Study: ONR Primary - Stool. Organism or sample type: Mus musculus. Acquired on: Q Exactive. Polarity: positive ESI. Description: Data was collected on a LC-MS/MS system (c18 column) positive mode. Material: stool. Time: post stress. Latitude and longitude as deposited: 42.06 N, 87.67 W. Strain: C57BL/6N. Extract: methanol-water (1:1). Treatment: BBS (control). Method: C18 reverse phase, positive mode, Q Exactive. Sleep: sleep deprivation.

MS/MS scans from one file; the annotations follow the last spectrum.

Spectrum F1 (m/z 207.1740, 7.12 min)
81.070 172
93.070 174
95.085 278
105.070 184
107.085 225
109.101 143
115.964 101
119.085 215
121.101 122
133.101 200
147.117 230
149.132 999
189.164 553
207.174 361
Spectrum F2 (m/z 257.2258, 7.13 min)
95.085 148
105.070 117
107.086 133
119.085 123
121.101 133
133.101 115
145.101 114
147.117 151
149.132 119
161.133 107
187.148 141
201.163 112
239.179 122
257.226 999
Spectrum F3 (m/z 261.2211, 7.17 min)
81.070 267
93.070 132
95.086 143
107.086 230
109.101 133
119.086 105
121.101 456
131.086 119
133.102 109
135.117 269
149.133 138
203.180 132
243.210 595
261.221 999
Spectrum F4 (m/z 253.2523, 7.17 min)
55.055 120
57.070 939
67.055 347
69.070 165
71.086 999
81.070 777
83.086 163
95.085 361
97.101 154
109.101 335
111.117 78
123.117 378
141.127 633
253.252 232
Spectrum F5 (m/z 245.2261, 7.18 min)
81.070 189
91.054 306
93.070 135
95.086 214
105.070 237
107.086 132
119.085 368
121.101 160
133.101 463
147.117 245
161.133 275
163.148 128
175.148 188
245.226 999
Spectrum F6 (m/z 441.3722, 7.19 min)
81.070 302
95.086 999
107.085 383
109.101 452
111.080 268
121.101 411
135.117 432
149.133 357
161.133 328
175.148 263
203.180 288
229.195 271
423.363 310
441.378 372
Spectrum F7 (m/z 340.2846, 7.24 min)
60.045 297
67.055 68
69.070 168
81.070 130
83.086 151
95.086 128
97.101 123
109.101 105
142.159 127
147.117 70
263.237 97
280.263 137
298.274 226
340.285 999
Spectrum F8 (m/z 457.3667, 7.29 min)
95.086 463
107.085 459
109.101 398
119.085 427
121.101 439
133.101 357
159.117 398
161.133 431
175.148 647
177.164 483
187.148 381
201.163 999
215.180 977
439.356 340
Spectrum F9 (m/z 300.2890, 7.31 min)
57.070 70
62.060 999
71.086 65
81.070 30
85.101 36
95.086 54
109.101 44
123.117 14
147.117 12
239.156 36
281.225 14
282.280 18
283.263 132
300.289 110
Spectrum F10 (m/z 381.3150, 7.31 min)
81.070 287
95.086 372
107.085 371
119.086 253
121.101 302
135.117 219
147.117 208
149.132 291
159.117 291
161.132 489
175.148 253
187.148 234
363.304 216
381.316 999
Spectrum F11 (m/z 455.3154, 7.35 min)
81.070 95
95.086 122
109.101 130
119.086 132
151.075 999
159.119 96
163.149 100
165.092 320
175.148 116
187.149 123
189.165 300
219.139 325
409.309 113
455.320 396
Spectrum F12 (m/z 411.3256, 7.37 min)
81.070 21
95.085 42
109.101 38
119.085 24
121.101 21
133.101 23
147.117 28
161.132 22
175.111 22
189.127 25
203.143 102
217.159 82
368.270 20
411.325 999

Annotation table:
F1 (207.1740): Composition C14H23O+; not identified further.
Candidates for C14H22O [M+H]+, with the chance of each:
  alpha-Irone, CC(=O)C=CC1C(C)=CCC(C)C1(C)C: 0.10
  not listed: 0.90
Peak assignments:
  81.070 C6H9+
  93.070 C7H9+
  95.085 C7H11+
  105.070 C8H9+
  107.085 C8H11+
  109.101 C8H13+ (loss of C6H10O)
  119.085 C9H11+ (loss of C5H12O)
  121.101 C9H13+ (loss of C5H10O)
  133.101 C10H13+ (loss of C4H10O)
  147.117 C11H15+ (loss of C3H8O)
  149.132 C11H17+ (loss of C3H6O)
  189.164 C14H21+ (loss of H2O)
  207.174 C14H23O+ (precursor)
F2 (257.2258): Composition C19H29+; not identified further.
Peak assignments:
  95.085 C7H11+
  105.070 C8H9+
  107.086 C8H11+
  119.085 C9H11+
  121.101 C9H13+
  133.101 C10H13+
  145.101 C11H13+
  147.117 C11H15+
  149.132 C11H17+
  161.133 C12H17+ (loss of C7H12)
  187.148 C14H19+ (loss of C5H10)
  201.163 C15H21+ (loss of C4H8)
  257.226 C19H29+ (precursor)
F3 (261.2211): Composition C18H29O+; not identified further. Likely class: Fatty Acyls.
Peak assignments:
  81.070 C6H9+
  93.070 C7H9+
  95.086 C7H11+
  107.086 C8H11+
  109.101 C8H13+
  119.086 C9H11+
  121.101 C9H13+
  131.086 C10H11+
  133.102 C10H13+
  135.117 C10H15+
  149.133 C11H17+
  203.180 C15H23+ (loss of C3H6O)
  243.210 C18H27+ (loss of H2O)
  261.221 C18H29O+ (precursor)
F4 (253.2523): Composition C17H33O+; not identified further. Likely class: Fatty Acyls.
Peak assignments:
  55.055 C4H7+
  57.070 C4H9+
  67.055 C5H7+
  69.070 C5H9+
  71.086 C5H11+
  81.070 C6H9+
  83.086 C6H11+
  95.085 C7H11+
  97.101 C7H13+
  109.101 C8H13+
  111.117 C8H15+
  123.117 C9H15+
  141.127 C9H17O+
  253.252 C17H33O+ (precursor)
F5 (245.2261): Composition C18H29+; not identified further.
Peak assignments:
  81.070 C6H9+
  91.054 C7H7+
  93.070 C7H9+
  95.086 C7H11+
  105.070 C8H9+
  107.086 C8H11+
  119.085 C9H11+
  121.101 C9H13+
  133.101 C10H13+
  147.117 C11H15+ (loss of C7H14)
  161.133 C12H17+ (loss of C6H12)
  163.148 C12H19+ (loss of C6H10)
  175.148 C13H19+ (loss of C5H10)
  245.226 C18H29+ (precursor)
F6 (441.3722): Composition C30H49O2+; not identified further. Likely class: Prenol lipids.
Candidates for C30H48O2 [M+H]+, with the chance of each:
  allobetulone, CC1(C)CCC23CCC4(C)C(CCC5C6(C)CCC(=O)C(C)(C)C6CCC54C)C2C1OC3: 0.08
  Betulinaldehyde, C=C(C)C1CCC2(C=O)CCC3(C)C(CCC4C5(C)CCC(O)C(C)(C)C5CCC43C)C12: 0.04
  CC1(C)CCC23CCC4(C)C(CCC5C6(C)C(=O)CCC(C)(C)C6CCC54C)C2C1OC3: 0.04
  C=C(C=O)C1CCC2(C)CCC3(C)C(CCC4C5(C)CCC(O)C(C)(C)C5CCC43C)C12: 0.03
  not listed: 0.81
Peak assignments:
  81.070 C6H9+
  95.086 C7H11+
  107.085 C8H11+
  109.101 C8H13+
  111.080 C7H11O+
  121.101 C9H13+
  135.117 C10H15+
  149.133 C11H17+
  161.133 C12H17+
  175.148 C13H19+
  203.180 C15H23+
  229.195 C17H25+
  423.363 C30H47O+ (loss of H2O)
  441.378 C30H49O2+ (precursor)
F7 (340.2846): C20H38NO3+; most likely C20H37NO3 as [M+H]+. No structure assigned.
Peak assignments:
  60.045 C2H6NO+
  67.055 C5H7+
  69.070 C5H9+
  81.070 C6H9+
  83.086 C6H11+
  95.086 C7H11+
  97.101 C7H13+
  109.101 C8H13+
  142.159 C9H20N+
  147.117 C11H15+
  263.237 C18H31O+ (loss of C2H7NO2)
  280.263 C18H34NO+ (loss of C2H4O2)
  298.274 C18H36NO2+ (loss of C2H2O)
  340.285 C20H38NO3+ (precursor)
F8 (457.3667): C30H49O3+; most likely C30H48O3 as [M+H]+. No structure assigned. Likely class: Prenol lipids.
Peak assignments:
  95.086 C7H11+
  107.085 C8H11+
  109.101 C8H13+
  119.085 C9H11+
  121.101 C9H13+
  133.101 C10H13+
  159.117 C12H15+
  161.133 C12H17+
  175.148 C13H19+
  177.164 C13H21+
  187.148 C14H19+
  201.163 C15H21+
  215.180 C16H23+
  439.356 C30H47O2+ (loss of H2O)
F9 (300.2890): Putatively Palmitoylethanolamide (C18H37NO2, [M+H]+): C(CCCCCCCCCCCC)CCC(=O)NCCO Chain isomers are possible. Belongs to Carboximidic acids and derivatives.
Peak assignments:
  57.070 C4H9+
  62.060 C2H8NO+
  71.086 C5H11+
  81.070 C6H9+
  85.101 C6H13+
  95.086 C7H11+
  109.101 C8H13+
  123.117 C9H15+
  282.280 C18H36NO+ (loss of H2O)
  283.263 C18H35O2+ (loss of NH3)
  300.289 C18H38NO2+ (precursor)
F10 (381.3150): Composition C27H41O+; not identified further. Likely class: Steroids and steroid derivatives.
Peak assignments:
  81.070 C6H9+
  95.086 C7H11+
  107.085 C8H11+
  119.086 C9H11+
  121.101 C9H13+
  135.117 C10H15+
  147.117 C11H15+
  149.132 C11H17+
  159.117 C12H15+
  161.132 C12H17+
  175.148 C13H19+
  187.148 C14H19+
  363.304 C27H39+ (loss of H2O)
  381.316 C27H41O+ (precursor)
F11 (455.3154): Composition C29H43O4+; not identified further.
Candidates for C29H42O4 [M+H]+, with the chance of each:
  wilforic acid A, Cc1c(O)c(O)cc2c1CCC1C2(C)CCC2(C)C3CC(C)(C(=O)O)CCC3(C)CCC12C: 0.10
  CC1=C(O)C(=O)C=C2C3CCC4(C)C5CC(C)(C(=O)O)CCC5(C)CCC4(C)C3CCC21C: 0.05
  CC1=C(O)C(=O)CC2(C)C1CCC1(C)C2CC=C2C3C(C)C(C)CCC3(C(=O)O)CCC21C (in silico): 0.03
  not listed: 0.82
Peak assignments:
  81.070 C6H9+
  95.086 C7H11+
  109.101 C8H13+
  119.086 C9H11+
  151.075 C9H11O2+
  163.149 C12H19+
  165.092 C10H13O2+
  175.148 C13H19+
  187.149 C14H19+
  409.309 C28H41O2+ (loss of CH2O2)
  455.320 C29H43O4+ (precursor)
F12 (411.3256): Composition C28H43O2+; not identified further.
Peak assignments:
  81.070 C6H9+
  95.085 C7H11+
  109.101 C8H13+
  119.085 C9H11+
  121.101 C9H13+
  133.101 C10H13+
  147.117 C11H15+
  161.132 C12H17+
  175.111 C12H15O+
  189.127 C13H17O+
  203.143 C14H19O+
  217.159 C15H21O+
  368.270 C25H36O2+•
  411.325 C28H43O2+ (precursor)
